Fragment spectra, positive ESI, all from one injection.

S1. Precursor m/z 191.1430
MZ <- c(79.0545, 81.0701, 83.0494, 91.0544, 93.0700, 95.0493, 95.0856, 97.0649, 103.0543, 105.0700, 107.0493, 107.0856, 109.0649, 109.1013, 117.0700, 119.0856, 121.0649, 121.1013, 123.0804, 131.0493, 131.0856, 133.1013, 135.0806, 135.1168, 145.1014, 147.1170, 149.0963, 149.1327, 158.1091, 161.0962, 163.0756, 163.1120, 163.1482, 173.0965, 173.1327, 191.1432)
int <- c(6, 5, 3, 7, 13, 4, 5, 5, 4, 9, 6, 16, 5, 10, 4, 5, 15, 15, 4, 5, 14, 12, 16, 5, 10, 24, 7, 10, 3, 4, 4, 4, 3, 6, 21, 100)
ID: Composition C13H19O+; not identified further. (p = 1.00). RT = 9.8 min

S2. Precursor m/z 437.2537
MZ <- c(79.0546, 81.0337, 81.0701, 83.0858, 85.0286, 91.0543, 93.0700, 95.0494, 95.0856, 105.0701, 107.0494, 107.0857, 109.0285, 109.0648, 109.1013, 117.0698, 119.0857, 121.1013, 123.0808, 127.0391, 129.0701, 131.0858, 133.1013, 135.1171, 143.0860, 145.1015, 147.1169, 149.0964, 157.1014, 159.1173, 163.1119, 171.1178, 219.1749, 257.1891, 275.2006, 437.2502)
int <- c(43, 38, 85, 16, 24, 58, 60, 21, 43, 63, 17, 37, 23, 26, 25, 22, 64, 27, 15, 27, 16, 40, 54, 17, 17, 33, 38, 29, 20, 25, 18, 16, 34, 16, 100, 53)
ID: Not annotated. RT = 9.8 min

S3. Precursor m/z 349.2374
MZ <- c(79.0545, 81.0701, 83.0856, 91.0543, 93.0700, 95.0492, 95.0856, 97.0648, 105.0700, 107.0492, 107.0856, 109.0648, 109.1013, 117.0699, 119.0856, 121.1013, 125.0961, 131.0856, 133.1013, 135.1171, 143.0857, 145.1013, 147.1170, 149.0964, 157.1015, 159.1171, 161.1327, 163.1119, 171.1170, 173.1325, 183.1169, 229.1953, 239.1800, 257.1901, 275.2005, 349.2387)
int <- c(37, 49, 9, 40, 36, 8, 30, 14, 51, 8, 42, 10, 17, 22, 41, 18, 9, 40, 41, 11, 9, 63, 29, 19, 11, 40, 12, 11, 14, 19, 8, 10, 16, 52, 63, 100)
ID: Composition C21H33O4+; not identified further. (p = 1.00). RT = 9.9 min

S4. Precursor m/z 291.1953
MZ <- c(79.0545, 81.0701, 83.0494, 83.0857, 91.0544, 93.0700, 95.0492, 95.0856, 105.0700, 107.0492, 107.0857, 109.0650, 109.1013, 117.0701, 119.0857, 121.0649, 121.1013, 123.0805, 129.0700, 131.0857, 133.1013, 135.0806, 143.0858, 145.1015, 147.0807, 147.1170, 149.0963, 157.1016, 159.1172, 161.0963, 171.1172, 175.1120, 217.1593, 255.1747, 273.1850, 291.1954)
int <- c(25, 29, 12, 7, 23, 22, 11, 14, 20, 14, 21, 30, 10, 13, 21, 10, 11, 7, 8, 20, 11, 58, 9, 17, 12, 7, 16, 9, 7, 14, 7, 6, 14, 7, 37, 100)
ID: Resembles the [M+H]+ spectrum of Rupestonic acid (C=C(C(=O)O)C1CCC(C)C2CC(=O)C(C)=C2C1, m/z 249.1485); the precursor differs by +C3H6. Likely C18H26O3, observed as [M+H]+. The scaffold is a hypothesis. RT = 9.9 min

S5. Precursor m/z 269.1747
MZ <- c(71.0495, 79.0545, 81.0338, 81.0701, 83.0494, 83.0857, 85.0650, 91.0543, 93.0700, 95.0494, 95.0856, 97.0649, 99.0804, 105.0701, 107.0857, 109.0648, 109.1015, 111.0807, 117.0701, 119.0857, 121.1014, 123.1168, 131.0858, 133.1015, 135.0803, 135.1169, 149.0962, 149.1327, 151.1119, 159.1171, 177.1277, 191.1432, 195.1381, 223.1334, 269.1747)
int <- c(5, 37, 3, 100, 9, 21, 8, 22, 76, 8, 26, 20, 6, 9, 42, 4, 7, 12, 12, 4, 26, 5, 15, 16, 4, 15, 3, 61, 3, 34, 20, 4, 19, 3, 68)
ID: Level 3: related to the [M+H]+ ion of 1,4-dioxacyclohexadecane-5,16-dione, O=C1CCCCCCCCCCC(=O)OCCO1, with +C (+12.0000 Da). Formula C15H24O4, [M+H]+. Treat the relationship as a lead only. RT = 9.9 min

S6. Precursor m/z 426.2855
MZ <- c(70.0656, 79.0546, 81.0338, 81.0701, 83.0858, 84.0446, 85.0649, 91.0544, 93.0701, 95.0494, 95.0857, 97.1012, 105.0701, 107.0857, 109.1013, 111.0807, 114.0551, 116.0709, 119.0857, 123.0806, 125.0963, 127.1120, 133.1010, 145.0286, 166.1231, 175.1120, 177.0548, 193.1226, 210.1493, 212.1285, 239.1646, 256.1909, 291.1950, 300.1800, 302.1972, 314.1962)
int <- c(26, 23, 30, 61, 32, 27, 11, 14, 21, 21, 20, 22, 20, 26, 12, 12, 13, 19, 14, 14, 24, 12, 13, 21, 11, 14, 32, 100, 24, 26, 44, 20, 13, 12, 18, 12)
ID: Composition C23H40NO6+; not identified further. (p = 0.96). RT = 9.9 min

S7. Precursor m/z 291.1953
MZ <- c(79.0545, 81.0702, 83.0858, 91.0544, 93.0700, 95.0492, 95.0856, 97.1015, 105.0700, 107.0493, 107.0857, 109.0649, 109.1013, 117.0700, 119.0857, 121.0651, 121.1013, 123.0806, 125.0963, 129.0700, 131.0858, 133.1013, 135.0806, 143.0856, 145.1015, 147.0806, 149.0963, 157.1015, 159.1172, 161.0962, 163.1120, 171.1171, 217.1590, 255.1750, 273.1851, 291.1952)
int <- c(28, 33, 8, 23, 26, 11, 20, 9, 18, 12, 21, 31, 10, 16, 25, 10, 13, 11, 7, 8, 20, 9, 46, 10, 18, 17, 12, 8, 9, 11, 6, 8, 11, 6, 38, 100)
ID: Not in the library, but it fragments like 8-[3-oxo-2-[(E)-pent-2-enyl]cyclopenten-1-yl]octanoic acid (CCC=CCC1=C(CCCCCCCC(=O)O)CCC1=O) offset by -2.0157 = -H2. That gives C18H26O3 ([M+H]+). Probably two fewer hydrogens (one more ring or double bond); the site is not known. Treat the relationship as a lead only. RT = 10.0 min

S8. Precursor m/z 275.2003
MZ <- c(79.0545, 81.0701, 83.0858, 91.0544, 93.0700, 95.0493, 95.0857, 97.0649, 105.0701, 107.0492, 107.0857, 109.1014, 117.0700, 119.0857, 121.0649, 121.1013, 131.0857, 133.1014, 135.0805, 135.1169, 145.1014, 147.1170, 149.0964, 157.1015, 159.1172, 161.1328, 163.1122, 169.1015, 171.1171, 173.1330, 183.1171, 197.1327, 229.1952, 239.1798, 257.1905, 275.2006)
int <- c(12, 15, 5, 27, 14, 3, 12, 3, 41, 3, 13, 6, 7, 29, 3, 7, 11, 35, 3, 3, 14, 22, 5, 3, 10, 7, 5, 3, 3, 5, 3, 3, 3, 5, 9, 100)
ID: Composition C18H27O2+; not identified further. Likely class: Fatty Acyls. (p = 1.00). RT = 10.1 min

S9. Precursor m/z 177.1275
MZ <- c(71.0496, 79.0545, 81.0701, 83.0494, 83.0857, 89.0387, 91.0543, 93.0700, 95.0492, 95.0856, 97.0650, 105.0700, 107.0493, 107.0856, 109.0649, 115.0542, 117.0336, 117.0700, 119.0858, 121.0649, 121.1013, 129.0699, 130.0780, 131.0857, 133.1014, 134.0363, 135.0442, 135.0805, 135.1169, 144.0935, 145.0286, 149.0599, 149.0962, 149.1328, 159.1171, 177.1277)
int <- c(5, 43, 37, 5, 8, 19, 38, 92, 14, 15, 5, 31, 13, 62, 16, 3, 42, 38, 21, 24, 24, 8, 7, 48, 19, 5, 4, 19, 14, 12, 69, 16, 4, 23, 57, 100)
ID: Composition C12H17O+; not identified further. (p = 1.00). RT = 10.1 min

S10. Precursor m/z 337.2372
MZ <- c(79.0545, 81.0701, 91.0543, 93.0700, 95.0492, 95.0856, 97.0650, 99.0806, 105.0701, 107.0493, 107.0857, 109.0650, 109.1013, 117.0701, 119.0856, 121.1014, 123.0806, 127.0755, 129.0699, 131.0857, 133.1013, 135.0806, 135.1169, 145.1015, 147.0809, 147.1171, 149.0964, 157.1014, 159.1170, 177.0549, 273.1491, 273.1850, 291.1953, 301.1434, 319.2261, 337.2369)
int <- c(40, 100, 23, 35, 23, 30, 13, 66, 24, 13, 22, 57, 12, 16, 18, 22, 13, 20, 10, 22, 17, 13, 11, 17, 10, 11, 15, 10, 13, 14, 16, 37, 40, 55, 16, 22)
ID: Composition C20H33O4+; not identified further. (p = 1.00). RT = 10.2 min

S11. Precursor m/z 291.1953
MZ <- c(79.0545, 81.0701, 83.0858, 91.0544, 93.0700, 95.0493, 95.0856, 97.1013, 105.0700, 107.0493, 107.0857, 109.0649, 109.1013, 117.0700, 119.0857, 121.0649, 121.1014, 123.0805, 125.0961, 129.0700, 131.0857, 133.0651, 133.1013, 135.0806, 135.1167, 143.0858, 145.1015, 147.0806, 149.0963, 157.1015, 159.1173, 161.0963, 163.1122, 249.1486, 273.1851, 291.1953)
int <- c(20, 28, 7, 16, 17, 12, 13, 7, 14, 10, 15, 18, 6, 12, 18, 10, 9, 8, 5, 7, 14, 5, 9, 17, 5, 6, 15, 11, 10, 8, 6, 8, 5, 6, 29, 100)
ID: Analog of 8-[3-oxo-2-[(E)-pent-2-enyl]cyclopenten-1-yl]octanoic acid (CCC=CCC1=C(CCCCCCCC(=O)O)CCC1=O); mass difference -2.0157, -H2. So [M+H]+ of C18H26O3. Probably two fewer hydrogens (one more ring or double bond); the site is not known. Treat the relationship as a lead only. Co-elutes with S10, which gives this ion as a fragment: possibly formed in the source. RT = 10.2 min

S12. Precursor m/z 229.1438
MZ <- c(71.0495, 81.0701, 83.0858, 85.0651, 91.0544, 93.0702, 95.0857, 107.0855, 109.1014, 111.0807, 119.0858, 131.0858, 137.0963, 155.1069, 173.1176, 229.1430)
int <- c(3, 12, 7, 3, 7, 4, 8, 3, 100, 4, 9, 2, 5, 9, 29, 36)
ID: C12H21O4+; most likely C12H20O4 as [M+H]+. No structure assigned. (p = 0.92). RT = 10.2 min

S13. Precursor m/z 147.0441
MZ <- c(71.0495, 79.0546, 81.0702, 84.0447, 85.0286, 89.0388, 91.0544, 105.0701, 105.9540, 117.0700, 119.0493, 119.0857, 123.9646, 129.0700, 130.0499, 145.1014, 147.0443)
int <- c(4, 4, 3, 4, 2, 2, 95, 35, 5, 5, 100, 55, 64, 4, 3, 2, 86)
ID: Composition C9H7O2+; not identified further. (p = 1.00). RT = 10.2 min

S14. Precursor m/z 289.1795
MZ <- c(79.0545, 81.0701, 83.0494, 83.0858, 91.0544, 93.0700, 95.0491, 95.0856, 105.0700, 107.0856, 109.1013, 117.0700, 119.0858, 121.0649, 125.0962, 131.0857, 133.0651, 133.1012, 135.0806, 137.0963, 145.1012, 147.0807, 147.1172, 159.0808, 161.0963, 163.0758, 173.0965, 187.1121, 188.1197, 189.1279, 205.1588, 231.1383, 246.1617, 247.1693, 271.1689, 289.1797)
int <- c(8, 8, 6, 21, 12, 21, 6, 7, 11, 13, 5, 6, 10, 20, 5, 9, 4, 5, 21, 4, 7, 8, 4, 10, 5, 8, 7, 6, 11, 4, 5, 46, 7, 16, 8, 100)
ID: Composition C18H25O3+; not identified further. (p = 1.00). RT = 10.2 min

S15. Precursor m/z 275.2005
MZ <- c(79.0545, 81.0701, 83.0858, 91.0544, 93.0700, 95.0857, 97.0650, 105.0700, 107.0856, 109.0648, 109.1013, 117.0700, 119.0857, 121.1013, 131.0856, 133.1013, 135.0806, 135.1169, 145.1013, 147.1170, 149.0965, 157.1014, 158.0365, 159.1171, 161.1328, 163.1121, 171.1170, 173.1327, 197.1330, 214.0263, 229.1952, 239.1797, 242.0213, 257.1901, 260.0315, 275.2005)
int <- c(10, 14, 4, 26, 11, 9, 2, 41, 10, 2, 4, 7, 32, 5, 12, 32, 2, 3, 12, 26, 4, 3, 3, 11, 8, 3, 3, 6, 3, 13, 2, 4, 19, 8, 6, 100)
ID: Composition C18H27O2+; not identified further. Likely class: Fatty Acyls. (p = 1.00). RT = 10.3 min

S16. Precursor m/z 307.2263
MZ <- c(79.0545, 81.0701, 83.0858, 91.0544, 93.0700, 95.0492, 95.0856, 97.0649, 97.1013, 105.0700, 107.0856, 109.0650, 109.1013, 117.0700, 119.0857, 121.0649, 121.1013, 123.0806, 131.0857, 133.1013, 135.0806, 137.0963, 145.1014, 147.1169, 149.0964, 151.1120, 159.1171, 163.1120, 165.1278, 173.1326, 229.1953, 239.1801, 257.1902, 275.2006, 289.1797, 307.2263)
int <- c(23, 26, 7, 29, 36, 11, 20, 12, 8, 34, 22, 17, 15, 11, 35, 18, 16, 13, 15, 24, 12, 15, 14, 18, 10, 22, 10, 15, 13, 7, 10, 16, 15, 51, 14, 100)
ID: Composition C19H31O3+; not identified further. (p = 1.00). RT = 10.3 min

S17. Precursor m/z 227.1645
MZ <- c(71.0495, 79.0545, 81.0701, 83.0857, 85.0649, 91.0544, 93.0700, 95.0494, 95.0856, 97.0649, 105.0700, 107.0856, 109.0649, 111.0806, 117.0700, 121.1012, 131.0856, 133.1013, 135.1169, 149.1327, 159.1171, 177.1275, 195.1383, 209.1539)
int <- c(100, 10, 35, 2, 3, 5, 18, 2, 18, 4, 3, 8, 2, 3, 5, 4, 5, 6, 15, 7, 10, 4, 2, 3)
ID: Composition C13H23O3+; not identified further. Likely class: Fatty Acyls. (p = 1.00). RT = 10.3 min

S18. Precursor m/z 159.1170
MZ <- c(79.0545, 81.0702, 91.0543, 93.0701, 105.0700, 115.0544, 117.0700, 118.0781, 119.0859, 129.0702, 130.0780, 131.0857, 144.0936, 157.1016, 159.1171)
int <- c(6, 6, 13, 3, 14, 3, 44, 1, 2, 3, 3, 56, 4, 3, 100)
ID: Composition C12H15+; not identified further. (p = 1.00). RT = 10.3 min

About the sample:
Species named by the depositors: Solanum lycopersicum
Instrument: Q Exactive
This injection: extract: methanol-water (1:1); material: soil; method: Scherzo column, positive ESI, Q Exactive
Title: Tomato Endophyte Positive Mode
